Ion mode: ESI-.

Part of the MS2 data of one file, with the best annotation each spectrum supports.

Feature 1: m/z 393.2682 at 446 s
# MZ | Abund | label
94.981 | 0.061 | CH3O3S-
106.981 | 0.145 | C2H3O3S-
393.269 | 1.000 | C20H41O5S- precursor
Interpretation: C20H41O5S-; most likely C20H42O5S as [M-H]-. No structure assigned.
Possible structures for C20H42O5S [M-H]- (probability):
0.18 2-(2-hexadecoxyethoxy)ethanesulfonic acid, CCCCCCCCCCCCCCCCOCCOCCS(=O)(=O)O
0.82 other

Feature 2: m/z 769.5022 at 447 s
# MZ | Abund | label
78.959 | 0.052 | O3P-
152.996 | 0.080 | C3H6O5P-
194.901 | 0.045 | 
279.233 | 0.910 | C18H31O2-
769.505 | 1.000 | C42H74O10P- precursor
Interpretation: Lipid: PG 18:2_18:2 (C42H75O10P, [M-H]-).

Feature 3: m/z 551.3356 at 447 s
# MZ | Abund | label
78.959 | 1.000 | O3P-
152.996 | 0.598 | C3H6O5P-
159.103 | 0.460 | C8H15O3-
255.233 | 0.832 | C16H31O2-
295.095 | 0.137 | C11H20O7P-
391.225 | 0.399 | C19H36O6P-
409.236 | 0.172 | C19H38O7P-
551.336 | 0.530 | C27H52O9P- precursor
Interpretation: The ion is C27H52O9P-. Class: Glycerophospholipids.

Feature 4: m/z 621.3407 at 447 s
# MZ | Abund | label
78.959 | 0.404 | O3P-
97.066 | 0.161 | C6H9O-
120.969 | 0.061 | C2H2O4P-
123.081 | 0.107 | C8H11O-
125.097 | 0.866 | C8H13O-
138.980 | 0.101 | C2H4O5P-
187.097 | 0.538 | C9H15O4-
255.233 | 0.150 | C16H31O2-
365.100 | 0.083 | C14H22O9P-
621.341 | 1.000 | C30H54O11P- precursor
Interpretation: C30H54O11P-; most likely C30H55O11P as [M-H]-. No structure assigned. Class: Glycerophospholipids.

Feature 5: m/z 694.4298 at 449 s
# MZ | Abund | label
152.996 | 0.077 | C3H6O5P-
171.103 | 0.626 | C9H15O3-
187.097 | 0.043 | C9H15O4-
255.233 | 0.411 | C16H31O2-
579.331 | 0.348 | C28H52O10P-
634.409 | 1.000 | C32H61NO9P- loss of C2H4O2
648.425 | 0.058 | C33H63NO9P- loss of CH2O2
Interpretation: The ion is C34H65NO11P-. Class: Glycerophospholipids.

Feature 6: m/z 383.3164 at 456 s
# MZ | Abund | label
321.316 | 0.265 | C22H41O- loss of CH2O3
365.306 | 0.107 | C23H41O3- loss of H2O
383.316 | 1.000 | C23H43O4- precursor
Interpretation: C23H43O4-; most likely C23H44O4 as [M-H]-. No structure assigned. Class: Fatty Acyls.

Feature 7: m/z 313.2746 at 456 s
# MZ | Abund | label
57.034 | 0.145 | C3H5O-
69.034 | 0.045 | C4H5O-
267.269 | 0.326 | C18H35O- loss of CH2O2
313.275 | 1.000 | C19H37O3- precursor
Interpretation: The ion is C19H37O3-.

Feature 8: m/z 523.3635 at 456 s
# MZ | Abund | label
125.097 | 0.568 | C8H13O-
187.098 | 0.265 | C9H15O4-
243.124 | 0.151 | C12H19O5-
261.134 | 0.231 | C12H21O6-
279.233 | 0.484 | C18H31O2-
523.365 | 1.000 | C30H51O7- precursor
Interpretation: The ion is C30H51O7-. Class: Glycerolipids.

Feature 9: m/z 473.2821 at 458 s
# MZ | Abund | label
78.959 | 0.017 | O3P-
189.129 | 0.016 | 
205.160 | 0.411 | C14H21O-
267.115 | 0.019 | C14H20O3P-
443.235 | 0.016 | 
457.251 | 0.219 | C27H38O4P- loss of CH4
473.283 | 1.000 | C28H42O4P- precursor
Interpretation: C28H42O4P-; most likely C28H43O4P as [M-H]-. No structure assigned.
Possible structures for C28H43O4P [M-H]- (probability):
0.44 bis(2,4-ditert-butylphenyl) hydrogen phosphate, CC(C)(C)c1ccc(OP(=O)(O)Oc2ccc(C(C)(C)C)cc2C(C)(C)C)c(C(C)(C)C)c1
0.11 bis(3,5-ditert-butyl-4-hydroxyphenyl)phosphinic acid, CC(C)(C)c1cc(P(=O)(O)c2cc(C(C)(C)C)c(O)c(C(C)(C)C)c2)cc(C(C)(C)C)c1O
0.04 bis(3,5-ditert-butylphenyl) hydrogen phosphate, CC(C)(C)c1cc(OP(=O)(O)Oc2cc(C(C)(C)C)cc(C(C)(C)C)c2)cc(C(C)(C)C)c1
0.41 other

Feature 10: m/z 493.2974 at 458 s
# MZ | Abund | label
91.055 | 0.228 | C7H7-
157.087 | 0.119 | C8H13O3-
405.317 | 0.226 | C29H41O- loss of C2O4
449.306 | 0.321 | C30H41O3- loss of CO2
493.296 | 1.000 | C31H41O5- precursor
Interpretation: C31H41O5-; most likely C31H42O5 as [M-H]-. No structure assigned.

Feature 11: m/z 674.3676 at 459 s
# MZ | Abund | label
78.959 | 0.167 | O3P-
125.097 | 0.268 | C8H13O-
152.996 | 0.129 | C3H6O5P-
187.098 | 0.411 | C9H15O4-
255.233 | 0.069 | C16H31O2-
256.237 | 0.068 | 
279.233 | 0.084 | C18H31O2-
323.090 | 0.044 | C12H20O8P-
394.127 | 0.093 | C15H25NO9P-
674.368 | 1.000 | C33H57NO11P- precursor
Interpretation: The ion is C33H57NO11P-. Class: Glycerophospholipids.

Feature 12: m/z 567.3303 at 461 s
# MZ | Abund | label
78.959 | 0.516 | O3P-
96.970 | 0.047 | H2O4P-
152.996 | 0.460 | C3H6O5P-
157.087 | 0.141 | C8H13O3-
255.233 | 0.623 | C16H31O2-
311.090 | 0.038 | C11H20O8P-
391.226 | 0.184 | C19H36O6P-
409.237 | 0.130 | C19H38O7P-
567.330 | 1.000 | C27H52O10P- precursor
Interpretation: The ion is C27H52O10P-. Class: Glycerophospholipids.

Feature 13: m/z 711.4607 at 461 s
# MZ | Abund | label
78.959 | 1.000 | O3P-
96.970 | 0.088 | H2O4P-
152.996 | 0.480 | C3H6O5P-
279.233 | 0.396 | C18H31O2-
295.228 | 0.195 | C18H31O3-
415.226 | 0.268 | C21H36O6P-
431.220 | 0.304 | C21H36O7P-
433.236 | 0.083 | C21H38O7P-
449.232 | 0.092 | C21H38O8P-
711.462 | 0.457 | C39H68O9P- precursor
Interpretation: The ion is C39H68O9P-. Class: Glycerophospholipids.

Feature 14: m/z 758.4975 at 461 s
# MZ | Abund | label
78.959 | 1.000 | O3P-
96.970 | 0.094 | H2O4P-
152.996 | 0.466 | C3H6O5P-
255.233 | 0.750 | C16H31O2-
279.233 | 0.215 | C18H31O2-
295.228 | 0.217 | C18H31O3-
391.225 | 0.360 | C19H36O6P-
409.236 | 0.120 | C19H38O7P-
671.466 | 0.458 | C37H68O8P- loss of C3H5NO2
758.503 | 0.431 | C40H73NO10P- precursor
Interpretation: phosphatidylserine; PS 16:0_18:2; C40H74NO10P; [M-H]-. Chain lengths come from the fragments; sn-positions and double-bond positions are open.

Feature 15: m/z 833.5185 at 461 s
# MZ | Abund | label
78.959 | 0.938 | O3P-
96.970 | 0.225 | H2O4P-
152.996 | 0.167 | C3H6O5P-
223.002 | 0.058 | C6H8O7P-
241.012 | 0.220 | C6H10O8P-
255.233 | 0.367 | C16H31O2-
279.233 | 0.238 | C18H31O2-
391.226 | 0.099 | C19H36O6P-
553.279 | 0.093 | C25H46O11P-
833.519 | 1.000 | C43H78O13P- precursor
Interpretation: PI 16:0_18:2, C43H79O13P, [M-H]-; phosphatidylinositol by its class-specific fragments. Double-bond positions are not determined.

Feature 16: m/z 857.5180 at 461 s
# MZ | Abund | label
78.959 | 1.000 | O3P-
96.970 | 0.226 | H2O4P-
152.996 | 0.183 | C3H6O5P-
223.002 | 0.063 | C6H8O7P-
241.012 | 0.236 | C6H10O8P-
279.233 | 0.523 | C18H31O2-
415.226 | 0.145 | C21H36O6P-
577.279 | 0.130 | C27H46O11P-
857.520 | 0.912 | C45H78O13P- precursor
Interpretation: Level 3: PI 18:2_18:2 | C45H79O13P | [M-H]-.

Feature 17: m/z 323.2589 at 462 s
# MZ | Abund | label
83.050 | 0.056 | C5H7O-
85.066 | 0.084 | C5H9O-
279.269 | 0.659 | C19H35O- loss of CO2
323.259 | 1.000 | C20H35O3- precursor
Interpretation: C20H35O3-; most likely C20H36O3 as [M-H]-. No structure assigned.

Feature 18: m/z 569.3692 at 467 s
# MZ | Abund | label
84.046 | 0.177 | 
97.066 | 0.079 | C6H9O-
151.113 | 0.350 | C10H15O-
169.123 | 0.411 | C10H17O2-
213.113 | 0.109 | C11H17O4-
255.233 | 0.932 | C16H31O2-
287.149 | 0.064 | C14H23O6-
525.378 | 0.064 | 
569.369 | 1.000 | C31H53O9- precursor
Interpretation: C31H53O9-; most likely C31H54O9 as [M-H]-. No structure assigned.

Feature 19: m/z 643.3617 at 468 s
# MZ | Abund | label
78.959 | 1.000 | O3P-
96.970 | 0.132 | H2O4P-
152.996 | 0.124 | C3H6O5P-
165.129 | 0.059 | C11H17O-
183.139 | 0.168 | C11H19O2-
227.129 | 0.039 | 
279.233 | 0.103 | C18H31O2-
363.122 | 0.095 | C15H24O8P-
643.361 | 0.941 | C33H56O10P- precursor
Interpretation: C33H56O10P-; most likely C33H57O10P as [M-H]-. No structure assigned. Class: Glycerophospholipids.

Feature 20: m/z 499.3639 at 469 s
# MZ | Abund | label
125.097 | 0.664 | C8H13O-
187.098 | 0.274 | C9H15O4-
243.124 | 0.203 | C12H19O5-
255.233 | 0.583 | C16H31O2-
261.134 | 0.211 | C12H21O6-
499.365 | 1.000 | C28H51O7- precursor
Interpretation: The ion is C28H51O7-. Class: Glycerolipids.

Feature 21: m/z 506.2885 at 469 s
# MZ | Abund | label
152.996 | 0.151 | C3H6O5P-
224.033 | 0.047 | C6H11NO6P-
250.076 | 0.056 | 
281.249 | 0.784 | C18H33O2-
506.289 | 1.000 | C24H45NO8P- precursor
Interpretation: C24H45NO8P-; most likely C24H46NO8P as [M-H]-. No structure assigned. Class: Glycerophospholipids.
Possible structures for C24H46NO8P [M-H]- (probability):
0.13 CCCCCCCCC=CCCCCCCCC(=O)OCC(O)COP(=O)(O)OCCNC=O (in silico)
0.06 CCCCCCCCC=CCCCCCCCC(=O)OCC(C)OP(=O)(O)OCC(N)C(=O)O
0.81 other

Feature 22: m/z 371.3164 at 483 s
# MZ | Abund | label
72.993 | 0.300 | C2HO3-
75.009 | 0.028 | C2H3O3-
295.300 | 0.020 | C20H39O- loss of C2H4O3
371.317 | 1.000 | C22H43O4- precursor
Interpretation: The ion is C22H43O4-. Class: Fatty Acyls.

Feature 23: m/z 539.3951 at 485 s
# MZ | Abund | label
165.128 | 0.095 | C11H17O-
183.139 | 0.811 | C11H19O2-
209.118 | 0.075 | C12H17O3-
227.129 | 0.046 | C12H19O4-
255.233 | 0.850 | C16H31O2-
301.166 | 0.065 | C15H25O6-
539.396 | 1.000 | C31H55O7- precursor
Interpretation: The ion is C31H55O7-. Class: Glycerolipids.

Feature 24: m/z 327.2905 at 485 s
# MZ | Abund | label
279.269 | 0.010 | 
281.285 | 0.273 | C19H37O- loss of CH2O2
327.291 | 1.000 | C20H39O3- precursor
Interpretation: The ion is C20H39O3-.

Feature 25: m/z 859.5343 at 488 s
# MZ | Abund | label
152.996 | 0.039 | C3H6O5P-
196.895 | 0.015 | 
223.001 | 0.020 | C6H8O7P-
241.012 | 0.081 | C6H10O8P-
279.233 | 0.155 | C18H31O2-
281.249 | 0.143 | C18H33O2-
755.390 | 0.016 | 
859.542 | 1.000 | C45H80O13P- precursor
Interpretation: Level 3: PI 18:1_18:2 | C45H81O13P | [M-H]-.

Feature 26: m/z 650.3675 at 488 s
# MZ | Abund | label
78.959 | 0.133 | O3P-
125.097 | 0.279 | C8H13O-
152.996 | 0.045 | C3H6O5P-
187.098 | 0.386 | C9H15O4-
196.895 | 0.073 | 
197.895 | 0.031 | 
255.233 | 0.097 | C16H31O2-
394.127 | 0.044 | C15H25NO9P-
650.367 | 1.000 | C31H57NO11P- precursor
Interpretation: C31H57NO11P-; most likely C31H58NO11P as [M-H]-. No structure assigned. Class: Glycerophospholipids.
Possible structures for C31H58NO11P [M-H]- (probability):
0.19 CCCCCCCCCCCCCCCC(=O)OCC(COP(=O)(O)OCCNC=O)OC(=O)CCCCCCCC(=O)O (in silico)
0.81 other

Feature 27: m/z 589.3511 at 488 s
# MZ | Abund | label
78.959 | 0.247 | O3P-
152.996 | 0.380 | C3H6O5P-
171.102 | 0.676 | C9H15O3-
281.248 | 0.315 | C18H33O2-
307.095 | 0.337 | C12H20O7P-
325.106 | 0.118 | C12H22O8P-
589.351 | 1.000 | C30H54O9P- precursor
Interpretation: The ion is C30H54O9P-. Class: Glycerophospholipids.

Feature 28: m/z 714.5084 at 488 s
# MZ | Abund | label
255.233 | 0.349 | C16H31O2-
279.233 | 0.998 | C18H31O2-
280.236 | 0.116 | 
714.506 | 1.000 | C39H73NO8P- precursor
Interpretation: C39H73NO8P-; most likely C39H74NO8P as [M-H]-. No structure assigned. Class: Glycerophospholipids.

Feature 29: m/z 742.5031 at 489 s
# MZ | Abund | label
78.959 | 0.338 | O3P-
96.970 | 0.036 | 
152.996 | 0.087 | C3H6O5P-
255.233 | 0.436 | C16H31O2-
279.233 | 1.000 | C18H31O2-
281.249 | 0.034 | 
480.273 | 0.053 | C22H43NO8P-
742.504 | 0.777 | C40H73NO9P- precursor
Interpretation: Tentative composition C40H73NO9P-. Class: Glycerophospholipids.

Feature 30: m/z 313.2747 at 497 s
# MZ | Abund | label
267.270 | 1.000 | C18H35O- loss of CH2O2
269.285 | 0.743 | C18H37O- loss of CO2
313.275 | 0.254 | C19H37O3- precursor
Interpretation: The ion is C19H37O3-.
